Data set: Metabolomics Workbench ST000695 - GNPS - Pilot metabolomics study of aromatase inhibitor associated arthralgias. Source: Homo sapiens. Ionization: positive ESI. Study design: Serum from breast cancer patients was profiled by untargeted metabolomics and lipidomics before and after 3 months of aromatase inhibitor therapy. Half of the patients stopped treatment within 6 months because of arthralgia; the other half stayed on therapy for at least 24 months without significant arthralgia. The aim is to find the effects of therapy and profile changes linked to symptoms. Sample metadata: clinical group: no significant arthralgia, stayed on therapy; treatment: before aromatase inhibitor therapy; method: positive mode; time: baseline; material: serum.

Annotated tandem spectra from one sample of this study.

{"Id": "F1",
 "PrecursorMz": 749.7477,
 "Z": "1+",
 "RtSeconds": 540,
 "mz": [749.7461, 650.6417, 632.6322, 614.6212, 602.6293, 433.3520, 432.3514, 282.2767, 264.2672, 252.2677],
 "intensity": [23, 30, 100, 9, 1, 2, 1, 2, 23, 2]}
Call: Lipid Cer 48:2;O2 (C48H93NO3, [M+NH4]+); chains and positions are not fixed.
Peaks: 749.7461 C48H97N2O3+ (precursor); 650.6417 C42H84NO3+ (C6H13N lost); 632.6322 C42H82NO2+; 264.2672 C18H34N+

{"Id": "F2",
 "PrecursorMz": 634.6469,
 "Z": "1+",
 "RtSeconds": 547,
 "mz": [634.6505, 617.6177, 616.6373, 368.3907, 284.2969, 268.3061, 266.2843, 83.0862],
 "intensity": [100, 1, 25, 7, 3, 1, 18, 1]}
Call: Ion formula C42H84NO2+; adduct and structure open.
Peaks: 634.6505 C42H84NO2+ (precursor); 616.6373 C42H82NO+ (H2O lost); 368.3907 C24H50NO+; 266.2843 C18H36N+

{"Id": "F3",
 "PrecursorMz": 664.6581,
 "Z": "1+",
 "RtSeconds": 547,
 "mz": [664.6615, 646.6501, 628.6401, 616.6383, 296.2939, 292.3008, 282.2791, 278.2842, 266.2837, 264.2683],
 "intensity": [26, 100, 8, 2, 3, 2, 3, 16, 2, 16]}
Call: C43H86NO3+; most likely C43H85NO3 as [M+H]+. No structure assigned.
Peaks: 664.6615 C43H86NO3+ (precursor); 646.6501 C43H84NO2+ (H2O lost); 628.6401 C43H82NO+ (2 H2O lost); 278.2842 C19H36N+; 264.2683 C18H34N+

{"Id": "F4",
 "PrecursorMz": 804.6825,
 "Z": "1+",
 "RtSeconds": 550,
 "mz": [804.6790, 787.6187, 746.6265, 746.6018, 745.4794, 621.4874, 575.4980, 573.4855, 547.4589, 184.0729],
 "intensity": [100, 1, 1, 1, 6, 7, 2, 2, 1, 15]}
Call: [M+H]+ of PC O-38:0, C46H94NO7P (rule-based lipid annotation). Only the total of carbons and double bonds is known.
Peaks: 804.6790 C46H95NO7P+ (precursor); 746.6018 C42H85NO7P+ (C4H10 lost); 621.4874 C34H70O7P+; 184.0729 C5H15NO4P+

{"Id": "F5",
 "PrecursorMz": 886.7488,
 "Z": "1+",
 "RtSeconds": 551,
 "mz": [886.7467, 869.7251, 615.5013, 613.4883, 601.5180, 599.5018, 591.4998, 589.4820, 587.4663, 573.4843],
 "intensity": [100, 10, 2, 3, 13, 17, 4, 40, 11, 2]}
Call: Ion formula probably C55H100NO7+.
Peaks: 886.7467 C55H100NO7+ (precursor); 869.7251 C55H97O7+ (NH3 lost); 615.5013 C39H67O5+; 601.5180 C39H69O4+; 599.5018 C39H67O4+; 591.4998 C37H67O5+; 589.4820 C37H65O5+; 587.4663 C37H63O5+

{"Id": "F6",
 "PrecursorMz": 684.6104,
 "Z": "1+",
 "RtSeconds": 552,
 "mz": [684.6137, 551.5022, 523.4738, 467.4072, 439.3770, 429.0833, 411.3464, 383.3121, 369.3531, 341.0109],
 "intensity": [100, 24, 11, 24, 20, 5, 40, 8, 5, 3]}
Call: triacylglycerol; TG 38:0; C41H78O6; [M+NH4]+.
Peaks: 684.6137 C41H82NO6+ (precursor); 551.5022 C35H67O4+; 523.4738 C33H63O4+; 467.4072 C29H55O4+; 439.3770 C27H51O4+; 411.3464 C25H47O4+; 369.3531 C27H45+

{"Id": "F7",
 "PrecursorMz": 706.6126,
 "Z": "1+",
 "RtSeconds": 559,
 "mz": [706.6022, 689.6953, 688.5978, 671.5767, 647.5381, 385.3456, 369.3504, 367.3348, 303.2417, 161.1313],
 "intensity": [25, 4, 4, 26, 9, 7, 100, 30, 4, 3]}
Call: Lipid CE 20:4;O (C47H76O3, [M+NH4]+); chains and positions are not fixed.
Peaks: 671.5767 C47H75O2+ (H2O + NH3 lost); 647.5381 C44H71O3+ (C3H9N lost); 385.3456 C27H45O+; 369.3504 C27H45+; 367.3348 C27H43+

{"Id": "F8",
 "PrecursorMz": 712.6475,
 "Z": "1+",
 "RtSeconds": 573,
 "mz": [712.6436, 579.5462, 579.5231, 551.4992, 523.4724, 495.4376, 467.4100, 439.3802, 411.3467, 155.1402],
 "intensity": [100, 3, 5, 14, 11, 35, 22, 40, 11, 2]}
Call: Level 3: TG 40:0 | C43H82O6 | [M+NH4]+.
Peaks: 712.6436 C43H86NO6+ (precursor); 523.4724 C33H63O4+; 467.4100 C29H55O4+; 439.3802 C27H51O4+; 411.3467 C25H47O4+

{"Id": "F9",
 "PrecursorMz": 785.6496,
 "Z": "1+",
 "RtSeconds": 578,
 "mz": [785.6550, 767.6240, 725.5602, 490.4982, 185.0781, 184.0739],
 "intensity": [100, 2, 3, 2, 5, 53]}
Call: SM 40:2;O2, C45H89N2O6P, [M+H]+; sphingomyelin by its class-specific fragments.
Peaks: 785.6550 C45H90N2O6P+ (precursor); 490.4982 C33H64NO+; 184.0739 C5H15NO4P+

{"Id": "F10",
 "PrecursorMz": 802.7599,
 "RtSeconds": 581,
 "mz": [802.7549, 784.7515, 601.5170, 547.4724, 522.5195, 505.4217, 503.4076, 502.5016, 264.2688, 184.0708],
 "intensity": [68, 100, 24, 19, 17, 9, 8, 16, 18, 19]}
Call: No confident match or formula.

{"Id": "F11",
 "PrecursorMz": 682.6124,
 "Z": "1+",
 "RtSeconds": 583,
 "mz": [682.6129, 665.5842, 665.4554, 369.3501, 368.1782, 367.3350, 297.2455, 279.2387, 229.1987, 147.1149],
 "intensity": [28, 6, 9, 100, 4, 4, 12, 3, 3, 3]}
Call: Lipid CE 18:2;O (C45H76O3, [M+NH4]+); chains and positions are not fixed.
Peaks: 682.6129 C45H80NO3+ (precursor); 665.5842 C45H77O3+ (NH3 lost); 369.3501 C27H45+; 297.2455 C21H31N+•

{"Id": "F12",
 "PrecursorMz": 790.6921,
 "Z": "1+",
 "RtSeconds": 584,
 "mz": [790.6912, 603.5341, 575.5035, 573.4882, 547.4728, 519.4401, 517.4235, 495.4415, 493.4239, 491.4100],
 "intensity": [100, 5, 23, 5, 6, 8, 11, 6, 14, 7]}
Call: triacylglycerol; TG 46:3; C49H88O6; [M+NH4]+. Only the total of carbons and double bonds is known.
Peaks: 790.6912 C49H92NO6+ (precursor); 603.5341 C39H71O4+; 575.5035 C37H67O4+; 573.4882 C37H65O4+; 547.4728 C35H63O4+; 519.4401 C33H59O4+; 517.4235 C33H57O4+; 495.4415 C31H59O4+; 493.4239 C31H57O4+; 491.4100 C31H55O4+

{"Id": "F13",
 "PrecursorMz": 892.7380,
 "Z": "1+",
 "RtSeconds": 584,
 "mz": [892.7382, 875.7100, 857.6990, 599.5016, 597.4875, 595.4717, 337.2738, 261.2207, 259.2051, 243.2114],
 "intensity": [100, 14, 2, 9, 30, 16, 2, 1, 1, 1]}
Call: Level 3: TG 54:8 | C57H94O6 | [M+NH4]+. Only the total of carbons and double bonds is known.
Peaks: 892.7382 C57H98NO6+ (precursor); 875.7100 C57H95O6+ (NH3 lost); 857.6990 C57H93O5+ (H2O + NH3 lost); 599.5016 C39H67O4+; 597.4875 C39H65O4+; 595.4717 C39H63O4+; 337.2738 C21H37O3+; 261.2207 C18H29O+

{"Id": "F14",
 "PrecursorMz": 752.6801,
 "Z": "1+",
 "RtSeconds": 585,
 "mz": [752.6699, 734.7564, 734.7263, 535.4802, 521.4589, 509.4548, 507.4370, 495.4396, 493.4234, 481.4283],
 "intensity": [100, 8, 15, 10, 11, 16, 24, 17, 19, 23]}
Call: Lipid: TG 43:1 (C46H86O6, [M+NH4]+). Only the total of carbons and double bonds is known.
Peaks: 752.6699 C46H90NO6+ (precursor); 521.4589 C33H61O4+; 509.4548 C32H61O4+; 495.4396 C31H59O4+; 493.4234 C31H57O4+; 481.4283 C30H57O4+

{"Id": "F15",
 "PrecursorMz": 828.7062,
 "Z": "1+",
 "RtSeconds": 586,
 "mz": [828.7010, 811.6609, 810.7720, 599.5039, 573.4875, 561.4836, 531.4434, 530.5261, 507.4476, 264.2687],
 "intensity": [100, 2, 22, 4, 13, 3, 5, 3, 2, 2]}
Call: Level 3: TG 49:5 | C52H90O6 | [M+NH4]+. Only the total of carbons and double bonds is known.
Peaks: 828.7010 C52H94NO6+ (precursor); 599.5039 C39H67O4+; 573.4875 C37H65O4+; 531.4434 C34H59O4+; 264.2687 C18H34N+

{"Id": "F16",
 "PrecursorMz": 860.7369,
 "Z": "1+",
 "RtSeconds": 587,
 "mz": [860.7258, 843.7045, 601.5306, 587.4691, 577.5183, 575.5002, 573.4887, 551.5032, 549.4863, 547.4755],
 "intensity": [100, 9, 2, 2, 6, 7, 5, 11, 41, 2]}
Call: C53H98NO7+; most likely C53H94O7 as [M+NH4]+. No structure assigned.
Peaks: 860.7258 C53H98NO7+ (precursor); 843.7045 C53H95O7+ (NH3 lost); 587.4691 C37H63O5+; 577.5183 C37H69O4+; 575.5002 C37H67O4+; 573.4887 C37H65O4+; 551.5032 C35H67O4+; 549.4863 C35H65O4+; 547.4755 C35H63O4+

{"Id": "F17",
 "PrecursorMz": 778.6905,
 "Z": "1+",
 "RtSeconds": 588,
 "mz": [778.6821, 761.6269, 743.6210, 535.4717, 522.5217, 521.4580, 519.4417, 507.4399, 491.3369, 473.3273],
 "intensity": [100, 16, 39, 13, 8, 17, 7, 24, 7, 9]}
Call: [M+NH4]+ of TG 45:2, C48H88O6 (rule-based lipid annotation).
Peaks: 535.4717 C34H63O4+; 522.5217 C34H68NO2+; 521.4580 C33H61O4+; 519.4417 C33H59O4+; 507.4399 C32H59O4+

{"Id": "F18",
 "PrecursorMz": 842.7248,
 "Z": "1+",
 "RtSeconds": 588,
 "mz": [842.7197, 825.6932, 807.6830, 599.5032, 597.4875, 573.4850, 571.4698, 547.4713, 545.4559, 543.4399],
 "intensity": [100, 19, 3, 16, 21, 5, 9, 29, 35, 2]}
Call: Lipid: TG 50:5 (C53H92O6, [M+NH4]+).
Peaks: 842.7197 C53H96NO6+ (precursor); 825.6932 C53H93O6+ (NH3 lost); 807.6830 C53H91O5+ (H2O + NH3 lost); 599.5032 C39H67O4+; 597.4875 C39H65O4+; 573.4850 C37H65O4+; 571.4698 C37H63O4+; 547.4713 C35H63O4+; 545.4559 C35H61O4+; 543.4399 C35H59O4+

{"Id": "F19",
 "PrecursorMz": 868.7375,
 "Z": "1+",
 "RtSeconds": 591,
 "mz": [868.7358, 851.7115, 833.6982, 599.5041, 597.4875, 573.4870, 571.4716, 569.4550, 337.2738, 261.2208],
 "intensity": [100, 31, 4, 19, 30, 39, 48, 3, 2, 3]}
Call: Lipid: TG 52:6 (C55H94O6, [M+NH4]+).
Peaks: 868.7358 C55H98NO6+ (precursor); 851.7115 C55H95O6+ (NH3 lost); 833.6982 C55H93O5+ (H2O + NH3 lost); 599.5041 C39H67O4+; 597.4875 C39H65O4+; 573.4870 C37H65O4+; 571.4716 C37H63O4+; 569.4550 C37H61O4+; 337.2738 C21H37O3+; 261.2208 C18H29O+

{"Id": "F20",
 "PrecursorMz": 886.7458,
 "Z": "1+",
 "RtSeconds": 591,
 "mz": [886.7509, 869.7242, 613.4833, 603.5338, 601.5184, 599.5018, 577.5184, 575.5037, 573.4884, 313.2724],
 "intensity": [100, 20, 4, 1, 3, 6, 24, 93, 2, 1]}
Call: Ion formula probably C55H100NO7+.
Peaks: 886.7509 C55H100NO7+ (precursor); 869.7242 C55H97O7+ (NH3 lost); 613.4833 C39H65O5+; 599.5018 C39H67O4+; 577.5184 C37H69O4+; 575.5037 C37H67O4+
